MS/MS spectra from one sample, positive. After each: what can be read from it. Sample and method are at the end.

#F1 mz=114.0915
55.055 | 6% <C4H7+ loss of C2H5NO>; 68.050 | 2%; 69.071 | 6% <C5H9+ loss of CH3NO>; 71.030 | 4%; 71.991 | 16%; 72.938 | 2%; 74.061 | 58% <C3H8NO+ loss of C3H4>; 79.055 | 6% <C6H7+ loss of H2O + NH3>; 80.035 | 2%; 91.058 | 1%; 96.081 | 5% <C6H10N+ loss of H2O>; 97.065 | 3% <C6H9O+ loss of NH3>; 114.092 | 100% <C6H12NO+ (precursor)>
Composition C6H12NO+; not identified further. Retention time: 7.5 min.

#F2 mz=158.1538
55.935 | 2%; 57.034 | 2% <C3H5O+ loss of C6H15N>; 57.071 | 11% <C4H9+ loss of C5H11NO>; 72.045 | 1%; 76.934 | 2%; 102.092 | 29% <C5H12NO+ loss of C4H8>; 103.095 | 1%; 115.964 | 1%; 117.960 | 4%; 128.951 | 2%; 135.970 | 1%; 146.961 | 1%; 153.955 | 1%; 158.154 | 100% <C9H20NO+ (precursor)>
Ion C9H20NO+, likely [M+H]+ of C9H19NO; structure open. Retention time: 7.7 min.

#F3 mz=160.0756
55.935 | 5%; 57.034 | 6% <C3H5O+ loss of C7H5N>; 69.071 | 7%; 72.045 | 7% <C3H6NO+ loss of C7H4>; 76.934 | 8%; 96.081 | 15%; 105.070 | 7% <C8H9+ loss of C2HNO>; 117.058 | 62% <C8H7N+•>; 117.960 | 12%; 128.050 | 28% <C9H6N+ loss of CH4O>; 129.058 | 18% <C9H7N+•>; 145.052 | 78% <C9H7NO+•>; 146.060 | 9% <C9H8NO+ loss of CH2>; 160.076 | 100% <C10H10NO+ (precursor)>
Composition C10H10NO+; not identified further. Retention time: 6.1 min.

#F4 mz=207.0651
65.039 | 5% <C5H5+ loss of C6H6O4>; 91.055 | 48% <C7H7+ loss of C4H4O4>; 115.964 | 4%; 119.049 | 56% <C8H7O+ loss of C3H4O3>; 120.053 | 3%; 132.021 | 5%; 147.044 | 52% <C9H7O2+ loss of C2H4O2>; 149.024 | 4% <C8H5O3+ loss of C3H6O>; 157.040 | 5%; 175.039 | 100% <C10H7O3+ loss of CH4O>; 176.042 | 7%; 179.070 | 4%; 192.042 | 4%; 207.065 | 56% <C11H11O4+ (precursor)>
Composition C11H11O4+; not identified further. Likely class: Cinnamic acids and derivatives. May be an in-source fragment. Retention time: 5.9 min.

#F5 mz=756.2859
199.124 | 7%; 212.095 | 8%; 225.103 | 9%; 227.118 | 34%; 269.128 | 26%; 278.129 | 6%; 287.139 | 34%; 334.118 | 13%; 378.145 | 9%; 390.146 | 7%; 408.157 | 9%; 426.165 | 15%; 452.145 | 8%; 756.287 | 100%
Unassigned. Retention time: 7.2 min.

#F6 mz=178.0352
55.055 | 19% <C4H7+ loss of C2H5NOS2>; 71.991 | 27% <C2H2NS+ loss of C4H10OS>; 114.037 | 100% <C5H8NS+ (piece *CCCCN=C=S)>; 115.041 | 4%; 118.069 | 2% <C5H12NS+ loss of COS>; 119.053 | 14% <C5H11OS+ (piece *CCCC[S+](C)[O-])>; 155.975 | 2%; 178.035 | 5% <C6H12NOS2+ (precursor)>
C6H11NOS2, seen as [M+H]+. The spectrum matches sulforaphane, C[S+]([O-])CCCCN=C=S (MSI level 2). Stereochemistry is not determined. Retention time: 6.9 min.

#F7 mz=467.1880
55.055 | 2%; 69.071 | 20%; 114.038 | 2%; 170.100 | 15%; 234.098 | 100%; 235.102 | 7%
No confident match or formula. Retention time: 7.6 min.

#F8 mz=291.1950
93.070 | 16% <C7H9+ loss of C11H18O3>; 95.086 | 16% <C7H11+ loss of C11H16O3>; 98.985 | 34%; 111.081 | 27% <C7H11O+ loss of C11H16O2>; 121.029 | 24% <C7H5O2+ loss of C11H22O>; 123.081 | 22% <C8H11O+ loss of C10H16O2>; 151.075 | 56% <C9H11O2+ loss of C9H16O>; 174.993 | 14%; 189.128 | 17% <C13H17O+ loss of C5H10O2>; 197.045 | 13%; 207.139 | 43% <C13H19O2+ loss of C5H8O>; 273.185 | 17% <C18H25O2+ loss of H2O>; 274.092 | 35%; 291.195 | 100% <C18H27O3+ (precursor)>
Composition C18H27O3+; not identified further. Retention time: 7.8 min.

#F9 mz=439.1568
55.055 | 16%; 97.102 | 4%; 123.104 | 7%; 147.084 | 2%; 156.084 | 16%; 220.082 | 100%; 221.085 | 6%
Unassigned. Retention time: 7.0 min.

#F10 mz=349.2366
67.055 | 8% <C5H7+>; 81.070 | 15% <C6H9+>; 91.055 | 15% <C7H7+>; 93.071 | 15% <C7H9+>; 95.086 | 7% <C7H11+>; 105.071 | 14% <C8H9+>; 121.065 | 6% <C8H9O+>; 131.086 | 7% <C10H11+>; 145.101 | 7% <C11H13+>; 257.189 | 8%; 275.201 | 64% <C18H27O2+ loss of C3H6O2>; 276.205 | 6%; 293.212 | 8% <C18H29O3+ loss of C3H4O>; 349.237 | 100% <C21H33O4+ (precursor)>
Composition C21H33O4+; not identified further. Retention time: 7.0 min.
Structure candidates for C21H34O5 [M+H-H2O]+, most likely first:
  CCC=CCC1C(=O)C=CC1CCCCCCCC(=O)OCC(O)CO (0.21)
  none of these (0.79)

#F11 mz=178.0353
55.055 | 20% <C4H7+ loss of C2H5NOS2>; 71.991 | 29% <C2H2NS+ loss of C4H10OS>; 114.037 | 100% <C5H8NS+ (piece *CCCCN=C=S)>; 115.041 | 3%; 118.069 | 2% <C5H12NS+ loss of COS>; 119.053 | 14% <C5H11OS+ (piece *CCCC[S+](C)[O-])>; 121.101 | 2%; 155.975 | 3%; 178.035 | 5% <C6H12NOS2+ (precursor)>
Neutral formula C6H11NOS2 ([M+H]+); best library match sulforaphane, SMILES C[S+]([O-])CCCCN=C=S. Stereochemistry is not determined. Retention time: 7.3 min.

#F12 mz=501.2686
67.055 | 5% <C5H7+>; 81.071 | 5% <C6H9+>; 91.055 | 6% <C7H7+>; 93.070 | 6% <C7H9+>; 131.086 | 7% <C10H11+>; 145.101 | 7% <C11H13+>; 149.096 | 5% <C10H13O+>; 163.111 | 10% <C11H15O+>; 219.175 | 6% <C15H23O+>; 247.169 | 13% <C16H23O2+>; 265.179 | 8%; 321.206 | 28% <C19H29O4+ loss of C6H12O6>; 339.216 | 100% <C19H31O5+ loss of C6H10O5>; 340.220 | 11%
Ion C25H41O10+, likely [M+H]+ of C25H40O10; structure open. Retention time: 6.7 min.

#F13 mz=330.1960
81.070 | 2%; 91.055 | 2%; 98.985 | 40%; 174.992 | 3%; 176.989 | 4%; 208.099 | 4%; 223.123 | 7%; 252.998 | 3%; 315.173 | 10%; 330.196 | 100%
Unassigned. Retention time: 6.4 min.

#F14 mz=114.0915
55.055 | 7% <C4H7+ loss of C2H5NO>; 67.055 | 1%; 68.050 | 2% <C4H6N+ loss of C2H6O>; 69.071 | 6% <C5H9+ loss of CH3NO>; 71.030 | 6%; 71.991 | 21%; 72.938 | 3%; 74.061 | 55% <C3H8NO+ loss of C3H4>; 79.055 | 6% <C6H7+ loss of H2O + NH3>; 80.035 | 3%; 91.058 | 2%; 96.081 | 5% <C6H10N+ loss of H2O>; 97.065 | 3% <C6H9O+ loss of NH3>; 114.092 | 100% <C6H12NO+ (precursor)>
Composition C6H12NO+; not identified further. Retention time: 6.6 min.

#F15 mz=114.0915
55.055 | 6% <C4H7+ loss of C2H5NO>; 68.050 | 2%; 69.071 | 6% <C5H9+ loss of CH3NO>; 71.030 | 4%; 71.991 | 16%; 74.061 | 64% <C3H8NO+ loss of C3H4>; 79.055 | 7% <C6H7+ loss of H2O + NH3>; 80.035 | 2%; 96.081 | 6% <C6H10N+ loss of H2O>; 97.065 | 2%; 114.092 | 100% <C6H12NO+ (precursor)>
Composition C6H12NO+; not identified further. Retention time: 7.8 min.

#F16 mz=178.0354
55.055 | 21% <C4H7+ loss of C2H5NOS2>; 71.991 | 27% <C2H2NS+ loss of C4H10OS>; 98.060 | 2% <C5H8NO+ loss of CH4S2>; 114.037 | 100% <C5H8NS+ (piece *CCCCN=C=S)>; 115.041 | 4%; 118.069 | 3% <C5H12NS+ loss of COS>; 119.053 | 14% <C5H11OS+ (piece *CCCC[S+](C)[O-])>; 178.035 | 5% <C6H12NOS2+ (precursor)>
Level 2: sulforaphane | C6H11NOS2 | [M+H]+ | [O-][S+](C)CCCCN=C=S Stereochemistry is not determined. Retention time: 7.1 min.

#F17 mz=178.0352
55.055 | 20% <C4H7+ loss of C2H5NOS2>; 71.991 | 27% <C2H2NS+ loss of C4H10OS>; 114.037 | 100% <C5H8NS+ (piece *CCCCN=C=S)>; 115.041 | 4%; 118.069 | 3% <C5H12NS+ loss of COS>; 119.053 | 13% <C5H11OS+ (piece *CCCC[S+](C)[O-])>; 178.036 | 5% <C6H12NOS2+ (precursor)>
Putatively sulforaphane (C6H11NOS2, [M+H]+): C(CCC[S+](C)[O-])N=C=S. Retention time: 7.7 min.

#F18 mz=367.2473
57.034 | 17% <C3H5O+>; 59.050 | 55% <C3H7O+>; 67.055 | 28% <C5H7+>; 69.071 | 17% <C5H9+>; 79.055 | 19% <C6H7+>; 81.070 | 47% <C6H9+>; 91.055 | 21% <C7H7+>; 93.070 | 20% <C7H9+>; 95.086 | 19% <C7H11+>; 117.091 | 20% <C6H13O2+>; 133.101 | 20% <C10H13+>; 157.098 | 18%; 275.201 | 29% <C18H27O2+ loss of C3H8O3>; 367.248 | 100% <C21H35O5+ (precursor)>
Composition C21H35O5+; not identified further. Retention time: 7.2 min.

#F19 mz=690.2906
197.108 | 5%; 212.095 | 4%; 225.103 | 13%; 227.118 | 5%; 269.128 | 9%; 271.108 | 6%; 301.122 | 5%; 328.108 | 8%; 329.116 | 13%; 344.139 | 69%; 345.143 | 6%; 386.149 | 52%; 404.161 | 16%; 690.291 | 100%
No confident match or formula. Retention time: 6.5 min.

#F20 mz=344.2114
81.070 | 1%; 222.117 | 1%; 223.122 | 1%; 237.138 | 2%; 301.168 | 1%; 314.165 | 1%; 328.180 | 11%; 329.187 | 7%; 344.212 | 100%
No confident match or formula. Retention time: 6.7 min.

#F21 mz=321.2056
55.055 | 19% <C4H7+>; 57.034 | 12% <C3H5O+>; 79.055 | 31% <C6H7+>; 81.070 | 86% <C6H9+>; 83.086 | 25% <C6H11+>; 91.055 | 14% <C7H7+>; 93.070 | 12% <C7H9+>; 95.086 | 12% <C7H11+>; 109.065 | 100% <C7H9O+>; 119.086 | 11% <C9H11+>; 169.086 | 15% <C9H13O3+ loss of C10H16O>; 185.118 | 17% <C10H17O3+ loss of C9H12O>; 247.169 | 22% <C16H23O2+ loss of C3H6O2>; 321.206 | 87% <C19H29O4+ (precursor)>
Composition C19H29O4+; not identified further. Retention time: 6.5 min.

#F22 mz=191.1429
71.050 | 17% <C4H7O+ loss of C9H12>; 105.070 | 18% <C8H9+ loss of C5H10O>; 107.086 | 29% <C8H11+ loss of C5H8O>; 109.065 | 17% <C7H9O+ loss of C6H10>; 109.101 | 42% <C8H13+ loss of C5H6O>; 121.101 | 28% <C9H13+ loss of C4H6O>; 123.081 | 17% <C8H11O+ loss of C5H8>; 131.086 | 20% <C10H11+ loss of C3H8O>; 133.101 | 22% <C10H13+ loss of C3H6O>; 135.081 | 31% <C9H11O+ loss of C4H8>; 147.116 | 10%; 149.023 | 21%; 173.132 | 36% <C13H17+ loss of H2O>; 191.143 | 100% <C13H19O+ (precursor)>
Composition C13H19O+; not identified further. Retention time: 6.5 min.

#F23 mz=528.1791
130.065 | 100% <C9H8N+>; 131.069 | 5%; 144.081 | 7% <C10H10N+>; 158.060 | 6% <C10H8NO+>; 160.076 | 13% <C10H10NO+>; 172.076 | 16% <C11H10NO+>; 173.084 | 13% <C11H11NO+•>; 199.087 | 6% <C12H11N2O+>; 231.059 | 11% <C12H11N2OS+>; 237.069 | 6% <C11H13N2O2S+>; 249.069 | 48% <C12H13N2O2S+>; 366.126 | 23%; 399.121 | 8%; 528.180 | 6% <C26H30N3O7S+ (precursor)>
Ion C26H30N3O7S+, likely [M+H]+ of C26H29N3O7S; structure open. Retention time: 6.9 min.

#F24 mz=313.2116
55.055 | 5% <C4H7+>; 56.050 | 5% <C3H6N+>; 67.055 | 4% <C5H7+>; 69.071 | 3%; 82.066 | 3%; 84.081 | 89% <C5H10N+>; 112.076 | 26% <C6H10NO+>; 155.082 | 3%; 223.144 | 21% <C12H19N2O2+ loss of C4H10O2>; 241.154 | 41% <C12H21N2O3+ loss of C4H8O>; 259.165 | 25% <C12H23N2O4+ loss of C4H6>; 295.201 | 46% <C16H27N2O3+ loss of H2O>; 296.204 | 4%; 313.212 | 100% <C16H29N2O4+ (precursor)>
Composition C16H29N2O4+; not identified further. Retention time: 7.0 min.

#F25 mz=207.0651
65.039 | 4% <C5H5+ loss of C6H6O4>; 91.055 | 49% <C7H7+ loss of C4H4O4>; 115.964 | 10%; 118.042 | 5%; 119.049 | 55% <C8H7O+ loss of C3H4O3>; 130.065 | 5%; 132.021 | 6%; 147.044 | 49% <C9H7O2+ loss of C2H4O2>; 149.024 | 6% <C8H5O3+ loss of C3H6O>; 175.039 | 100% <C10H7O3+ loss of CH4O>; 176.042 | 6%; 179.071 | 5% <C10H11O3+ loss of CO>; 192.042 | 10%; 207.065 | 64% <C11H11O4+ (precursor)>
Composition C11H11O4+; not identified further. Retention time: 6.1 min.

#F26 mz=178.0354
55.055 | 19% <C4H7+ loss of C2H5NOS2>; 71.991 | 29% <C2H2NS+ loss of C4H10OS>; 98.060 | 2% <C5H8NO+ loss of CH4S2>; 114.037 | 100% <C5H8NS+ (piece *CCCCN=C=S)>; 115.041 | 4%; 118.069 | 3% <C5H12NS+ loss of COS>; 119.053 | 13% <C5H11OS+ (piece *CCCC[S+](C)[O-])>; 178.036 | 5% <C6H12NOS2+ (precursor)>
[M+H]+ of sulforaphane (C6H11NOS2); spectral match. [O-][S+](C)CCCCN=C=S. Retention time: 6.2 min.

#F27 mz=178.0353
55.055 | 21% <C4H7+ loss of C2H5NOS2>; 71.991 | 30% <C2H2NS+ loss of C4H10OS>; 95.050 | 14%; 98.060 | 2% <C5H8NO+ loss of CH4S2>; 114.037 | 100% <C5H8NS+ (piece *CCCCN=C=S)>; 115.041 | 4%; 118.069 | 3% <C5H12NS+ loss of COS>; 119.053 | 14% <C5H11OS+ (piece *CCCC[S+](C)[O-])>; 133.101 | 3%; 137.096 | 5%; 151.112 | 2%; 161.096 | 3%; 178.035 | 6% <C6H12NOS2+ (precursor)>
Putatively sulforaphane (C6H11NOS2, [M+H]+): C[S+]([O-])CCCCN=C=S. Retention time: 6.7 min.

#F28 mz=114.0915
55.055 | 6% <C4H7+ loss of C2H5NO>; 68.050 | 2%; 69.071 | 6% <C5H9+ loss of CH3NO>; 71.030 | 5%; 71.991 | 14%; 72.938 | 2%; 74.061 | 54% <C3H8NO+ loss of C3H4>; 79.055 | 7% <C6H7+ loss of H2O + NH3>; 80.035 | 2%; 91.058 | 2%; 96.081 | 5% <C6H10N+ loss of H2O>; 97.065 | 2% <C6H9O+ loss of NH3>; 114.092 | 100% <C6H12NO+ (precursor)>
Composition C6H12NO+; not identified further. Retention time: 7.3 min.

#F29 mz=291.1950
95.086 | 11% <C7H11+ loss of C11H16O3>; 105.070 | 7% <C8H9+ loss of C10H18O3>; 111.081 | 21% <C7H11O+ loss of C11H16O2>; 119.086 | 7% <C9H11+ loss of C9H16O3>; 123.081 | 23% <C8H11O+ loss of C10H16O2>; 145.101 | 11% <C11H13+ loss of C7H14O3>; 151.075 | 67% <C9H11O2+ loss of C9H16O>; 189.127 | 22% <C13H17O+ loss of C5H10O2>; 197.117 | 22% <C11H17O3+ loss of C7H10>; 207.138 | 63% <C13H19O2+ loss of C5H8O>; 215.143 | 6% <C15H19O+ loss of C3H8O2>; 233.153 | 23% <C15H21O2+ loss of C3H6O>; 273.185 | 11% <C18H25O2+ loss of H2O>; 291.195 | 100% <C18H27O3+ (precursor)>
Composition C18H27O3+; not identified further. Retention time: 7.4 min.

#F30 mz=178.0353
55.055 | 20% <C4H7+ loss of C2H5NOS2>; 71.991 | 26% <C2H2NS+ loss of C4H10OS>; 114.037 | 100% <C5H8NS+ (piece *CCCCN=C=S)>; 115.041 | 3%; 119.053 | 13% <C5H11OS+ (piece *CCCC[S+](C)[O-])>; 121.065 | 3%; 178.035 | 5% <C6H12NOS2+ (precursor)>
Putatively sulforaphane (C6H11NOS2, [M+H]+): C[S+]([O-])CCCCN=C=S Regioisomers cannot be ruled out by MS2. Retention time: 6.4 min.

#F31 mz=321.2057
55.055 | 17% <C4H7+>; 69.071 | 10% <C5H9+>; 79.055 | 31% <C6H7+>; 81.070 | 90% <C6H9+>; 83.086 | 23% <C6H11+>; 91.055 | 11% <C7H7+>; 93.070 | 11% <C7H9+>; 109.065 | 100% <C7H9O+>; 119.086 | 10% <C9H11+>; 137.096 | 11% <C9H13O+ loss of C10H16O3>; 169.086 | 15% <C9H13O3+ loss of C10H16O>; 185.117 | 19% <C10H17O3+ loss of C9H12O>; 247.169 | 26% <C16H23O2+ loss of C3H6O2>; 321.206 | 90% <C19H29O4+ (precursor)>
Composition C19H29O4+; not identified further. Retention time: 7.1 min.

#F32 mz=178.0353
55.055 | 21% <C4H7+ loss of C2H5NOS2>; 71.991 | 27% <C2H2NS+ loss of C4H10OS>; 114.037 | 100% <C5H8NS+ (piece *CCCCN=C=S)>; 115.041 | 4%; 118.069 | 2% <C5H12NS+ loss of COS>; 119.053 | 14% <C5H11OS+ (piece *CCCC[S+](C)[O-])>; 178.036 | 5% <C6H12NOS2+ (precursor)>
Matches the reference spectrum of sulforaphane. Formula C6H11NOS2, ion [M+H]+, structure C[S+]([O-])CCCCN=C=S. Retention time: 6.0 min.

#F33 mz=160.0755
95.050 | 1%; 96.081 | 1%; 103.055 | 7% <C8H7+ loss of C2H3NO>; 106.066 | 1%; 117.058 | 8% <C8H7N+•>; 128.050 | 2% <C9H6N+ loss of CH4O>; 130.065 | 36% <C9H8N+ loss of CH2O>; 131.068 | 3%; 132.081 | 23% <C9H10N+ loss of CO>; 145.052 | 10% <C9H7NO+•>; 146.060 | 1%; 148.076 | 13%; 158.071 | 6%; 160.076 | 100%
Composition C10H10NO+; not identified further. Retention time: 5.7 min.

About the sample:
Run type: pooled QC
Title: MetaboLights MTBLS1550 - GNPS Metabolomics analysis identifies metabolites associated with systemic acquired resistance in Arabidopsis
